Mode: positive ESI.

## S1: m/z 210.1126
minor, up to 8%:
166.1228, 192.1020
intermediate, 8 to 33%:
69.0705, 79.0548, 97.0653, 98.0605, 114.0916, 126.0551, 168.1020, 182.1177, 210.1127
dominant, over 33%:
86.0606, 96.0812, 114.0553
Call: Composition C11H16NO3+; not identified further. Retention time: 3.9 min.
Peaks: 69.0705: C5H9+ (C6H7NO3 lost); 79.0548: C6H7+ (C5H9NO3 lost); 86.0606: C4H8NO+ (C7H8O2 lost); 96.0812: C6H10N+ (C5H6O3 lost); 97.0653: C6H9O+ (C5H7NO2 lost); 98.0605: C5H8NO+ (C6H8O2 lost); 114.0553: C5H8NO2+ (C6H8O lost); 114.0916: C6H12NO+ (C5H4O2 lost); 126.0551: C6H8NO2+ (C5H8O lost); 166.1228: C10H16NO+ (CO2 lost); 168.1020: C9H14NO2+ (C2H2O lost); 182.1177: C10H16NO2+ (CO lost); 192.1020: C11H14NO2+ (H2O lost); 210.1127: C11H16NO3+ precursor

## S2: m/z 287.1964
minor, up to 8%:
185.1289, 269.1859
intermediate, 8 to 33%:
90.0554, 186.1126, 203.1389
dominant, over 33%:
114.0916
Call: C14H27N2O4+; most likely C14H26N2O4 as [M+H]+. No structure assigned. Likely class: Fatty Acyls. Retention time: 3.8 min.
Peaks: 90.0554: C3H8NO2+ (C11H19NO2 lost); 114.0916: C6H12NO+ (C8H15NO3 lost); 185.1289: C9H17N2O2+ (C5H10O2 lost); 186.1126: C9H16NO3+ (C5H11NO lost); 203.1389: C9H19N2O3+ (C5H8O lost); 269.1859: C14H25N2O3+ (H2O lost)

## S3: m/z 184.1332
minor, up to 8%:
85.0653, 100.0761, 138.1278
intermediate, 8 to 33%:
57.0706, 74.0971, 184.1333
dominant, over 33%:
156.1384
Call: Composition C10H18NO2+; not identified further. Retention time: 3.8 min.
Peaks: 57.0706: C4H9+ (C6H9NO2 lost); 74.0971: C4H12N+ (C6H6O2 lost); 85.0653: C5H9O+ (C5H9NO lost); 100.0761: C5H10NO+ (C5H8O lost); 138.1278: C9H16N+ (CH2O2 lost); 156.1384: C9H18NO+ (CO lost); 184.1333: C10H18NO2+ precursor

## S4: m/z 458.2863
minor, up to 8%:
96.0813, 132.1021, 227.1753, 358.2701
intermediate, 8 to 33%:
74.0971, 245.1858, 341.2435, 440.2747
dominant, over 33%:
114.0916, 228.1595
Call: Ion C22H40N3O7+; neutral C22H39N3O7, RDBE 5; structure open. Retention time: 3.9 min.
Peaks: 74.0971: C4H12N+; 96.0813: C6H10N+; 114.0916: C6H12NO+; 132.1021: C6H14NO2+; 227.1753: C12H23N2O2+; 228.1595: C12H22NO3+; 245.1858: C12H25N2O3+; 341.2435: C18H33N2O4+ (C4H7NO3 lost); 358.2701: C18H36N3O4+ (C4H4O3 lost)

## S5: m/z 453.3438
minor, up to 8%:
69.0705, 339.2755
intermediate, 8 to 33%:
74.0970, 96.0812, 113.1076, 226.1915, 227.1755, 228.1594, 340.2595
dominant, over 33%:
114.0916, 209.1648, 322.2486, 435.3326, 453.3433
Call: Composition C24H45N4O4+; not identified further. Likely class: Lactams. Retention time: 3.8 min.
Peaks: 69.0705: C5H9+; 74.0970: C4H12N+; 96.0812: C6H10N+; 113.1076: C6H13N2+; 114.0916: C6H12NO+; 209.1648: C12H21N2O+; 226.1915: C12H24N3O+; 227.1755: C12H23N2O2+; 228.1594: C12H22NO3+; 339.2755: C18H35N4O2+ (C6H10O2 lost); 340.2595: C18H34N3O3+ (C6H11NO lost); 453.3433: C24H45N4O4+ precursor

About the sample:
Source given for the study: environmental samples
MS platform: Q Exactive HF
Preparation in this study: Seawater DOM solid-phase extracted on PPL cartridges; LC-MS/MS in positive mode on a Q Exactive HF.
Setting: incubation experiment E1
Material: seawater dissolved organic matter
Extract: PPL solid-phase extraction
Method: LC-MS/MS positive mode, Q Exactive HF
Dataset: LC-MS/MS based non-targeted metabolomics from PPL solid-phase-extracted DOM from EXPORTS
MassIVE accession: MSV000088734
